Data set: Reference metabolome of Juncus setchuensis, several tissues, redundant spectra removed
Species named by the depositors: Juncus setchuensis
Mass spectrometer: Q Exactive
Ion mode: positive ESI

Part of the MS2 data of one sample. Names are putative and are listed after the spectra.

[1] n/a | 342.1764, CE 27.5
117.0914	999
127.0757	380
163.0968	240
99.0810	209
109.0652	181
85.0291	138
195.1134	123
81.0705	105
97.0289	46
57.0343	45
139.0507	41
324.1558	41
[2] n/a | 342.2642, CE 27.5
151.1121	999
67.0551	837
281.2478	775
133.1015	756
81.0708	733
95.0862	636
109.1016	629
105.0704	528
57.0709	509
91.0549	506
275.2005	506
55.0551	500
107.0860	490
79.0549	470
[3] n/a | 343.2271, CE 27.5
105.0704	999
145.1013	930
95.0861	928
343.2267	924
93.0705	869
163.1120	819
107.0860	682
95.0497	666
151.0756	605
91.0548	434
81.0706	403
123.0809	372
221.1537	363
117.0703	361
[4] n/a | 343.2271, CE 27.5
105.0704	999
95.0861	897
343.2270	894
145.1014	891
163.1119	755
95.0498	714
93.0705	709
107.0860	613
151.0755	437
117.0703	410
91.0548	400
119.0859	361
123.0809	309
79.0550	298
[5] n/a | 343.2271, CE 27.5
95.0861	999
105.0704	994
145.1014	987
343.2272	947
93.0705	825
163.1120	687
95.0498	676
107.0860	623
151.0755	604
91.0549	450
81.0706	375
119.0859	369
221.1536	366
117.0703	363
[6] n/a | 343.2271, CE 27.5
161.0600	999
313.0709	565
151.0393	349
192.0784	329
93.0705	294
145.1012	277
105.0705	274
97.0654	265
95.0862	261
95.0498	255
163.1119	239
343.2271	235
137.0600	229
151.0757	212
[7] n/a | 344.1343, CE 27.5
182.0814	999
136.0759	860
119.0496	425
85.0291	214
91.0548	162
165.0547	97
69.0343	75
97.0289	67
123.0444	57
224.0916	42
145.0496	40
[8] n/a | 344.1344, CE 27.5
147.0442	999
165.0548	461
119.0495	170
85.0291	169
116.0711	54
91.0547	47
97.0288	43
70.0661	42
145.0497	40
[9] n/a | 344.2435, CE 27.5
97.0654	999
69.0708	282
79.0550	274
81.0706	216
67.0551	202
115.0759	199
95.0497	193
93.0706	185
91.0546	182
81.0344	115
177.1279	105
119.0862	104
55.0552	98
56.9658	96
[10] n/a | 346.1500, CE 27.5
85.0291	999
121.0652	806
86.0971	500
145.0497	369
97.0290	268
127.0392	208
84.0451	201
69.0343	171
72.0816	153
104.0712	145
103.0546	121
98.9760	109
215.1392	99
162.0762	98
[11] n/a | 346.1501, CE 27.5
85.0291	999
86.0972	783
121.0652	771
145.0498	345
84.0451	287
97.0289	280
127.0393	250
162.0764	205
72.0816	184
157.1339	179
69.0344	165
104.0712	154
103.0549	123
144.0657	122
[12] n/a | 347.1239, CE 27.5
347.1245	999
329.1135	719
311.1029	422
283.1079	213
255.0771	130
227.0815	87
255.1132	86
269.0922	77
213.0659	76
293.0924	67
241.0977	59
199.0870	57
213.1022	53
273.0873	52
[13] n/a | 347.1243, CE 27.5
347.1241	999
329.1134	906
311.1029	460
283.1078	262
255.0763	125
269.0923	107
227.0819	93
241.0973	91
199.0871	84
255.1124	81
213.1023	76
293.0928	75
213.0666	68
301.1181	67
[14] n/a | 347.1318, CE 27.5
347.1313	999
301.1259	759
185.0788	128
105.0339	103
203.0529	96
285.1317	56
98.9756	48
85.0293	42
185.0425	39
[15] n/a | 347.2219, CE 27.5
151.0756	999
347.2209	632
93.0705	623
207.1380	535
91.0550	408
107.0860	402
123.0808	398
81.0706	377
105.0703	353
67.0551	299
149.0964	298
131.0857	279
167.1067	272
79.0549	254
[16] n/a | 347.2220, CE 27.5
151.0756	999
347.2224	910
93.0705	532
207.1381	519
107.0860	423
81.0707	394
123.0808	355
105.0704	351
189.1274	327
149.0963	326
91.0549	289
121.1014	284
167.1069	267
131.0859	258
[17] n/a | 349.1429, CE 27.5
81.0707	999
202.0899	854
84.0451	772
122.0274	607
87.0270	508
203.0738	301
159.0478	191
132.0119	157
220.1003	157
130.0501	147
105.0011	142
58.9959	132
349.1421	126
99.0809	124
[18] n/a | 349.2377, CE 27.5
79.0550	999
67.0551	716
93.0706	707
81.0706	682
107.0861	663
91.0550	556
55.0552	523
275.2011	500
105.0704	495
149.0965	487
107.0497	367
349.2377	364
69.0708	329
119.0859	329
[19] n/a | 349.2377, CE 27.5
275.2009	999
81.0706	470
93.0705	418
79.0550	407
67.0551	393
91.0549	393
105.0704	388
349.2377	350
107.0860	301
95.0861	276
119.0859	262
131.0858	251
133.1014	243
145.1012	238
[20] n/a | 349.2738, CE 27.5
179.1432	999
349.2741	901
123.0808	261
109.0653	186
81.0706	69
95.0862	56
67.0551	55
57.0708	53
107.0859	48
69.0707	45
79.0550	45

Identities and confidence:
1 (342.1764): Ion C13H28NO9+, likely [M+NH4]+ of C13H24O9; structure open. Class: Fatty Acyls. (p = 0.96).
Fragment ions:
  163.0968 = C7H15O4+ loss of C6H13NO5
  127.0757 = C7H11O2+
  117.0914 = C6H13O2+
  109.0652 = C7H9O+
  99.0810 = C6H11O+
  97.0289 = C5H5O2+
  85.0291 = C4H5O2+
  81.0705 = C6H9+
  57.0343 = C3H5O+
2 (342.2642): Ion C19H36NO4+, likely [M+NH4]+ of C19H32O4; structure open. (p = 0.95).
Fragment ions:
  281.2478 = C18H33O2+ loss of CH3NO2
  275.2005 = C18H27O2+ loss of CH9NO2
  151.1121 = C10H15O+ loss of C9H21NO3
  133.1015 = C10H13+
  109.1016 = C8H13+
  107.0860 = C8H11+
  105.0704 = C8H9+
  95.0862 = C7H11+
  91.0549 = C7H7+
  81.0708 = C6H9+
  79.0549 = C6H7+
  67.0551 = C5H7+
  57.0709 = C4H9+
  55.0551 = C4H7+
3 (343.2271): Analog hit: Tibolone | C#CC1(O)CCC2C3C(C)CC4=C(CCC(=O)C4)C3CCC21C | [M+H]+ | delta +30.0106 | +CH2O. Likely C22H30O3, observed as [M+H]+. The scaffold is a hypothesis.
Fragment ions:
  343.2267 = C22H31O3+ precursor
  163.1120 = C11H15O+ loss of C11H16O2
  151.0756 = C9H11O2+ loss of C13H20O
  145.1013 = C11H13+ loss of C11H18O3
  123.0809 = C8H11O+
  117.0703 = C9H9+
  107.0860 = C8H11+
  105.0704 = C8H9+
  95.0861 = C7H11+
  95.0497 = C6H7O+
  93.0705 = C7H9+
  91.0548 = C7H7+
  81.0706 = C6H9+
4 (343.2271): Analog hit: Tibolone | C#CC1(O)CCC2C3C(C)CC4=C(CCC(=O)C4)C3CCC21C | [M+H]+ | delta +30.0106 | +CH2O. So [M+H]+ of C22H30O3. The scaffold is a hypothesis.
Fragment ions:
  343.2270 = C22H31O3+ precursor
  163.1119 = C11H15O+ loss of C11H16O2
  151.0755 = C9H11O2+ loss of C13H20O
  145.1014 = C11H13+ loss of C11H18O3
  123.0809 = C8H11O+
  119.0859 = C9H11+
  117.0703 = C9H9+
  107.0860 = C8H11+
  105.0704 = C8H9+
  95.0861 = C7H11+
  95.0498 = C6H7O+
  93.0705 = C7H9+
  91.0548 = C7H7+
  79.0550 = C6H7+
5 (343.2271): Ion formula C22H31O3+; adduct and structure open. (p = 1.00).
Fragment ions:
  343.2272 = C22H31O3+ precursor
  221.1536 = C14H21O2+ loss of C8H10O
  163.1120 = C11H15O+ loss of C11H16O2
  151.0755 = C9H11O2+ loss of C13H20O
  145.1014 = C11H13+ loss of C11H18O3
  119.0859 = C9H11+
  117.0703 = C9H9+
  107.0860 = C8H11+
  105.0704 = C8H9+
  95.0861 = C7H11+
  95.0498 = C6H7O+
  93.0705 = C7H9+
  91.0549 = C7H7+
  81.0706 = C6H9+
6 (343.2271): Ion formula C22H31O3+; adduct and structure open.
Fragment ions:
  343.2271 = C22H31O3+ precursor
  192.0784 = C11H12O3+•
  163.1119 = C11H15O+ loss of C11H16O2
  161.0600 = C10H9O2+ loss of C12H22O
  151.0757 = C9H11O2+ loss of C13H20O
  151.0393 = C8H7O3+ loss of C14H24
  145.1012 = C11H13+ loss of C11H18O3
  137.0600 = C8H9O2+
  105.0705 = C8H9+
  97.0654 = C6H9O+
  95.0862 = C7H11+
  95.0498 = C6H7O+
  93.0705 = C7H9+
7 (344.1343): Ion formula C15H22NO8+; adduct and structure open. Class: Carboxylic acids and derivatives. (p = 1.00).
Fragment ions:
  224.0916 = C11H14NO4+ loss of C4H8O4
  182.0814 = C9H12NO3+ loss of C6H10O5
  165.0547 = C9H9O3+ loss of C6H13NO5
  145.0496 = C6H9O4+ loss of C9H13NO4
  136.0759 = C8H10NO+
  123.0444 = C7H7O2+
  119.0496 = C8H7O+
  97.0289 = C5H5O2+
  91.0548 = C7H7+
  85.0291 = C4H5O2+
  69.0343 = C4H5O+
8 (344.1344): Ion formula C15H22NO8+; adduct and structure open.
Fragment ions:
  165.0548 = C9H9O3+ loss of C6H13NO5
  147.0442 = C9H7O2+ loss of C6H15NO6
  145.0497 = C6H9O4+ loss of C9H13NO4
  119.0495 = C8H7O+
  97.0288 = C5H5O2+
  91.0547 = C7H7+
  85.0291 = C4H5O2+
9 (344.2435): Ion C18H34NO5+, likely [M+NH4]+ of C18H30O5; structure open.
Fragment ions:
  177.1279 = C12H17O+ loss of C6H17NO4
  119.0862 = C9H11+
  115.0759 = C6H11O2+
  97.0654 = C6H9O+
  95.0497 = C6H7O+
  93.0706 = C7H9+
  91.0546 = C7H7+
  81.0706 = C6H9+
  81.0344 = C5H5O+
  79.0550 = C6H7+
  69.0708 = C5H9+
  67.0551 = C5H7+
  55.0552 = C4H7+
10 (346.1500): Ion formula C15H24NO8+; adduct and structure open.
Fragment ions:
  162.0762 = C6H12NO4+ loss of C9H12O4
  145.0497 = C6H9O4+
  127.0392 = C6H7O3+
  121.0652 = C8H9O+
  103.0546 = C8H7+
  97.0290 = C5H5O2+
  85.0291 = C4H5O2+
  69.0343 = C4H5O+
11 (346.1501): Ion formula C15H24NO8+; adduct and structure open. (p = 1.00).
Fragment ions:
  162.0764 = C6H12NO4+ loss of C9H12O4
  145.0498 = C6H9O4+
  127.0393 = C6H7O3+
  121.0652 = C8H9O+
  103.0549 = C8H7+
  97.0289 = C5H5O2+
  85.0291 = C4H5O2+
  69.0344 = C4H5O+
12 (347.1239): Ion C17H19N2O6+, likely [M+H]+ of C17H18N2O6; structure open. (p = 0.87).
Fragment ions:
  347.1245 = C17H19N2O6+ precursor
  329.1135 = C17H17N2O5+ loss of H2O
  311.1029 = C17H15N2O4+ loss of 2 H2O
  293.0924 = C17H13N2O3+ loss of 3 H2O
  283.1079 = C16H15N2O3+ loss of CH2O2 + H2O
  273.0873 = C14H13N2O4+ loss of C3H6O2
  269.0922 = C15H13N2O3+ loss of C2H6O3
  255.1132 = C15H15N2O2+ loss of C2H4O4
  255.0771 = C14H11N2O3+ loss of C3H8O3
  241.0977 = C14H13N2O2+ loss of C3H6O4
  227.0815 = C13H11N2O2+ loss of C4H8O4
  213.1022 = C13H13N2O+ loss of C4H6O5
  213.0659 = C12H9N2O2+ loss of C5H10O4
  199.0870 = C12H11N2O+ loss of C5H8O5
Structure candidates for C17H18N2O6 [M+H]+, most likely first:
  O=Cc1cc(CCC(=O)O)c(Cc2[nH]c(C=O)cc2CCC(=O)O)[nH]1 (20%)
  not listed (80%)
13 (347.1243): Ion C17H19N2O6+, likely [M+H]+ of C17H18N2O6; structure open. (p = 0.86).
Fragment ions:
  347.1241 = C17H19N2O6+ precursor
  329.1134 = C17H17N2O5+ loss of H2O
  311.1029 = C17H15N2O4+ loss of 2 H2O
  301.1181 = C16H17N2O4+ loss of CH2O2
  293.0928 = C17H13N2O3+ loss of 3 H2O
  283.1078 = C16H15N2O3+ loss of CH2O2 + H2O
  269.0923 = C15H13N2O3+ loss of C2H6O3
  255.1124 = C15H15N2O2+ loss of C2H4O4
  255.0763 = C14H11N2O3+ loss of C3H8O3
  241.0973 = C14H13N2O2+ loss of C3H6O4
  227.0819 = C13H11N2O2+ loss of C4H8O4
  213.1023 = C13H13N2O+ loss of C4H6O5
  213.0666 = C12H9N2O2+ loss of C5H10O4
  199.0871 = C12H11N2O+ loss of C5H8O5
Structure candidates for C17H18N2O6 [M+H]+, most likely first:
  O=Cc1cc(CCC(=O)O)c(Cc2[nH]c(C=O)cc2CCC(=O)O)[nH]1 (20%)
  not listed (80%)
14 (347.1318): Ion C13H24NaO9+, likely [M+Na]+ of C13H24O9; structure open. (p = 0.98).
Fragment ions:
  347.1313 = C13H24NaO9+ precursor
  301.1259 = C12H22NaO7+ loss of CH2O2
  285.1317 = C12H22NaO6+ loss of CH2O3
  203.0529 = C6H12NaO6+ loss of C7H12O3
  185.0788 = C7H14NaO4+ loss of C6H10O5
  185.0425 = C6H10NaO5+ loss of C7H14O4
  105.0339 = C7H5O+
  85.0293 = C4H5O2+
15 (347.2219): Ion formula C21H31O4+; adduct and structure open.
Fragment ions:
  347.2209 = C21H31O4+ precursor
  207.1380 = C13H19O2+ loss of C8H12O2
  167.1067 = C10H15O2+ loss of C11H16O2
  151.0756 = C9H11O2+ loss of C12H20O2
  149.0964 = C10H13O+ loss of C11H18O3
  131.0857 = C10H11+
  123.0808 = C8H11O+
  107.0860 = C8H11+
  105.0703 = C8H9+
  93.0705 = C7H9+
  91.0550 = C7H7+
  81.0706 = C6H9+
  79.0549 = C6H7+
  67.0551 = C5H7+
16 (347.2220): Ion formula C21H31O4+; adduct and structure open.
Fragment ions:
  347.2224 = C21H31O4+ precursor
  207.1381 = C13H19O2+ loss of C8H12O2
  189.1274 = C13H17O+ loss of C8H14O3
  167.1069 = C10H15O2+ loss of C11H16O2
  151.0756 = C9H11O2+ loss of C12H20O2
  149.0963 = C10H13O+ loss of C11H18O3
  131.0859 = C10H11+
  123.0808 = C8H11O+
  121.1014 = C9H13+
  107.0860 = C8H11+
  105.0704 = C8H9+
  93.0705 = C7H9+
  91.0549 = C7H7+
  81.0707 = C6H9+
17 (349.1429): Ion C14H25N2O6S+, likely [M+H]+ of C14H24N2O6S; structure open. (p = 0.91).
Fragment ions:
  349.1421 = C14H25N2O6S+ precursor
  220.1003 = C9H18NO3S+ loss of C5H7NO3
  203.0738 = C9H15O3S+ loss of C5H10N2O3
  202.0899 = C9H16NO2S+ loss of C5H9NO4
  159.0478 = C7H11O2S+ loss of C7H14N2O4
  132.0119 = C4H6NO2S+
  130.0501 = C5H8NO3+
  122.0274 = C3H8NO2S+
  105.0011 = C3H5O2S+
  99.0809 = C6H11O+
  87.0270 = C4H7S+
  84.0451 = C4H6NO+
  81.0707 = C6H9+
  58.9959 = C2H3S+
18 (349.2377): Ion formula C21H33O4+; adduct and structure open.
Fragment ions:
  349.2377 = C21H33O4+ precursor
  275.2011 = C18H27O2+ loss of C3H6O2
  149.0965 = C10H13O+
  119.0859 = C9H11+
  107.0861 = C8H11+
  107.0497 = C7H7O+
  105.0704 = C8H9+
  93.0706 = C7H9+
  91.0550 = C7H7+
  81.0706 = C6H9+
  79.0550 = C6H7+
  69.0708 = C5H9+
  67.0551 = C5H7+
  55.0552 = C4H7+
Structure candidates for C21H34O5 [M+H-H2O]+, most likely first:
  CCC=CCC1C(=O)C=CC1CCCCCCCC(=O)OCC(O)CO (38%)
  not listed (62%)
19 (349.2377): Ion formula C21H33O4+; adduct and structure open.
Fragment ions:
  349.2377 = C21H33O4+ precursor
  275.2009 = C18H27O2+ loss of C3H6O2
  145.1012 = C11H13+
  133.1014 = C10H13+
  131.0858 = C10H11+
  119.0859 = C9H11+
  107.0860 = C8H11+
  105.0704 = C8H9+
  95.0861 = C7H11+
  93.0705 = C7H9+
  91.0549 = C7H7+
  81.0706 = C6H9+
  79.0550 = C6H7+
  67.0551 = C5H7+
Structure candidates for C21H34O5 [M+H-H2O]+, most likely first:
  CCC=CCC1C(=O)C=CC1CCCCCCCC(=O)OCC(O)CO (38%)
  not listed (62%)
20 (349.2738): Ion formula C22H37O3+; adduct and structure open. Class: Fatty Acyls. (p = 1.00).
Fragment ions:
  349.2741 = C22H37O3+ precursor
  179.1432 = C12H19O+ loss of C10H18O2
  123.0808 = C8H11O+
  109.0653 = C7H9O+
  107.0859 = C8H11+
  95.0862 = C7H11+
  81.0706 = C6H9+
  79.0550 = C6H7+
  69.0707 = C5H9+
  67.0551 = C5H7+
  57.0708 = C4H9+
